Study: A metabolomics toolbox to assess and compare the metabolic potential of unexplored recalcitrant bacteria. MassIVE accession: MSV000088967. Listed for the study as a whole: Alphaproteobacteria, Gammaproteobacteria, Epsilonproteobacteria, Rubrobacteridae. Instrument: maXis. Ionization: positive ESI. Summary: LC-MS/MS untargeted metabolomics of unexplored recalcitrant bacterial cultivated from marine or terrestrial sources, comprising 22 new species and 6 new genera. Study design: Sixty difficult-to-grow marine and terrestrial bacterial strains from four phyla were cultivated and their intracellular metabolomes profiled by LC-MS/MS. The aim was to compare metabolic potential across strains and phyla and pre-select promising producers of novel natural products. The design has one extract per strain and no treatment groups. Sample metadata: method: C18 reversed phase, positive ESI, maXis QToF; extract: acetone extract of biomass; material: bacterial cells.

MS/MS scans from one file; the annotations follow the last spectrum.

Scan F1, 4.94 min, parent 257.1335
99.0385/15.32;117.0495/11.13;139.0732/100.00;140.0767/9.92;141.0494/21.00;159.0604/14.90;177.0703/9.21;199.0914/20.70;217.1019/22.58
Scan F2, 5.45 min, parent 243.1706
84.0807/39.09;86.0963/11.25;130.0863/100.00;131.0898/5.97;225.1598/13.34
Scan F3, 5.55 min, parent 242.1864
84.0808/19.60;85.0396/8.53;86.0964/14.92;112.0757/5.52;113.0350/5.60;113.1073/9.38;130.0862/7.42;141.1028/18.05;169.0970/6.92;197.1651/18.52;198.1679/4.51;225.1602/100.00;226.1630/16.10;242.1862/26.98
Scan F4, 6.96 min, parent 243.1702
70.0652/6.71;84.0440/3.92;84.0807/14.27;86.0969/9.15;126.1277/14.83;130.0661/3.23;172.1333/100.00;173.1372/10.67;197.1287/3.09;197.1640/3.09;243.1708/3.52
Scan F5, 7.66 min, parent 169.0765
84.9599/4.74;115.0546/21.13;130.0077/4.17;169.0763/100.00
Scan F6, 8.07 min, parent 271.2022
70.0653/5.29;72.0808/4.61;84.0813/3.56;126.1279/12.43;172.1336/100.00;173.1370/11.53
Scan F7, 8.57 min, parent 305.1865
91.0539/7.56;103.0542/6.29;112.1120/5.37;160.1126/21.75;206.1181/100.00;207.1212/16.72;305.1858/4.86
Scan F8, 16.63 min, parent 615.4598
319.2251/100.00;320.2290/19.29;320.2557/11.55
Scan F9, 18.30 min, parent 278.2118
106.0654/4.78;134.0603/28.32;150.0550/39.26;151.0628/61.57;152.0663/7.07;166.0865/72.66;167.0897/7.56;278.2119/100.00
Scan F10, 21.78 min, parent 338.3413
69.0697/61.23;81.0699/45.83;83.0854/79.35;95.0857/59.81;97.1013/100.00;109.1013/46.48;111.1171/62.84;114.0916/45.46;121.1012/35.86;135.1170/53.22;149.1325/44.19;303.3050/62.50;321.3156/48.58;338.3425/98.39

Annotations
F1 (257.1335): Not annotated.
F2 (243.1706): Ion C12H23N2O3+, likely [M+H]+ of C12H22N2O3; structure open.
Possible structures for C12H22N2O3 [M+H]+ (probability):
CCC(C)C(N)C(=O)N1CCCC1C(=O)OC (in silico), p=10%
none of these, p=90%
Assigned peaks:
m/z 84.0807 C5H10N+
m/z 86.0963 C5H12N+
m/z 130.0863 C6H12NO2+
m/z 225.1598 C12H21N2O2+
F3 (242.1864): Ion C12H24N3O2+, likely [M+H]+ of C12H23N3O2; structure open.
Possible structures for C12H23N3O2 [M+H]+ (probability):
3-(4-aminobutyl)-6-(2-methylpropyl)piperazine-2,5-dione, CC(C)CC1NC(=O)C(CCCCN)NC1=O, p=40%
3-(4-aminobutyl)-6-[(2S)-butan-2-yl]piperazine-2,5-dione, CCC(C)C1NC(=O)C(CCCCN)NC1=O (in silico), p=10%
none of these, p=50%
Assigned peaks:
m/z 84.0808 C5H10N+
m/z 85.0396 C3H5N2O+
m/z 86.0964 C5H12N+
m/z 112.0757 C6H10NO+
m/z 113.0350 C4H5N2O2+
m/z 113.1073 C6H13N2+
m/z 130.0862 C6H12NO2+
m/z 141.1028 C7H13N2O+
m/z 169.0970 C8H13N2O2+
m/z 197.1651 C11H21N2O+
m/z 225.1602 C12H21N2O2+
m/z 242.1862 C12H24N3O2+ precursor
F4 (243.1702): Ion C12H23N2O3+, likely [M+H]+ of C12H22N2O3; structure open. Estimated probability 0.91.
Assigned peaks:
m/z 70.0652 C4H8N+
m/z 84.0807 C5H10N+
m/z 86.0969 C5H12N+
m/z 126.1277 C8H16N+
m/z 172.1333 C9H18NO2+
m/z 243.1708 C12H23N2O3+ precursor
F5 (169.0765): Ion C11H9N2+, likely [M+H]+ of C11H8N2; structure open.
Possible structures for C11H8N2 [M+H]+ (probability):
Norharman, c1ccc2c(c1)[nH]c1cnccc12, p=18%
none of these, p=82%
Assigned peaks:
m/z 115.0546 C9H7+
m/z 169.0763 C11H9N2+ precursor
F6 (271.2022): Ion C14H27N2O3+, likely [M+H]+ of C14H26N2O3; structure open. Estimated probability 0.98.
Assigned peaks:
m/z 70.0653 C4H8N+
m/z 72.0808 C4H10N+
m/z 126.1279 C8H16N+
m/z 172.1336 C9H18NO2+
F7 (305.1865): Ion C17H25N2O3+, likely [M+H]+ of C17H24N2O3; structure open.
Assigned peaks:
m/z 91.0539 C7H7+
m/z 103.0542 C8H7+
m/z 112.1120 C7H14N+
m/z 160.1126 C11H14N+
m/z 206.1181 C12H16NO2+
m/z 305.1858 C17H25N2O3+ precursor
F8 (615.4598): Composition C36H64NaO6+; not identified further. Estimated probability 0.96.
F9 (278.2118): Neutral formula C17H27NO2 ([M+H]+); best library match 2-Ethylhexyl 4-(dimethylamino)benzoate, SMILES CCCCC(CC)COC(=O)c1ccc(N(C)C)cc1. Alternative with the same formula: Terbucarb (CNC(=O)Oc1c(C(C)(C)C)cc(C)cc1C(C)(C)C).
Assigned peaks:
m/z 106.0654 C7H8N+
m/z 134.0603 C8H8NO+
m/z 150.0550 C8H8NO2+
m/z 151.0628 C8H9NO2+•
m/z 166.0865 C9H12NO2+
m/z 278.2119 C17H28NO2+ precursor
F10 (338.3413): Composition C22H44NO+; not identified further. Estimated probability 1.00.
Assigned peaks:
m/z 69.0697 C5H9+
m/z 81.0699 C6H9+
m/z 83.0854 C6H11+
m/z 95.0857 C7H11+
m/z 97.1013 C7H13+
m/z 109.1013 C8H13+
m/z 111.1171 C8H15+
m/z 114.0916 C6H12NO+
m/z 121.1012 C9H13+
m/z 135.1170 C10H15+
m/z 149.1325 C11H17+
m/z 303.3050 C22H39+
m/z 321.3156 C22H41O+
m/z 338.3425 C22H44NO+ precursor
